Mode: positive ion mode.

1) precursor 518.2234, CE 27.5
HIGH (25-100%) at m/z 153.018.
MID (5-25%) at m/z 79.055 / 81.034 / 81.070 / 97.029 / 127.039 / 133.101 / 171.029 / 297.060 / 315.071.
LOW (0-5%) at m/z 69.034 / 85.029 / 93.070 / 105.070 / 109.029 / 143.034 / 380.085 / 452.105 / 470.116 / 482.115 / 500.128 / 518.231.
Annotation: C23H36NO12+; most likely C23H32O12 as [M+NH4]+. No structure assigned.
Peak assignments: 315.071: C13H15O9+ | 297.060: C13H13O8+ | 171.029: C7H7O5+ | 153.018: C7H5O4+ | 133.101: C10H13+ | 127.039: C6H7O3+ | 109.029: C6H5O2+ | 97.029: C5H5O2+ | 81.070: C6H9+ | 81.034: C5H5O+ | 79.055: C6H7+

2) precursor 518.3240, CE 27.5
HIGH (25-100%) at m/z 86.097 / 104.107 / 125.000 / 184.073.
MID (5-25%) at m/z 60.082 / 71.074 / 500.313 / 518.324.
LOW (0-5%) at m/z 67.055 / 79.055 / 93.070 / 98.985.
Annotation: lysophosphatidylcholine; LPC 18:3; C26H48NO7P; [M+H]+.
Peak assignments: 518.324: C26H49NO7P+ precursor | 500.313: C26H47NO6P+ loss of H2O | 184.073: C5H15NO4P+ | 125.000: C2H6O4P+ | 104.107: C5H14NO+ | 98.985: H4O4P+ | 86.097: C5H12N+ | 60.082: C3H10N+

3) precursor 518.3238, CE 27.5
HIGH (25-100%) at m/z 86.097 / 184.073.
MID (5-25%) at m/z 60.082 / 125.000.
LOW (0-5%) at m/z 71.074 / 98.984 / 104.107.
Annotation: Lipid: LPC 18:3 (C26H48NO7P, [M+H]+).
Peak assignments: 184.073: C5H15NO4P+ | 125.000: C2H6O4P+ | 86.097: C5H12N+ | 60.082: C3H10N+

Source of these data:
Organism listed for the study: Stachyurus yunnanensis
Mass spectrometer: Q Exactive
Study: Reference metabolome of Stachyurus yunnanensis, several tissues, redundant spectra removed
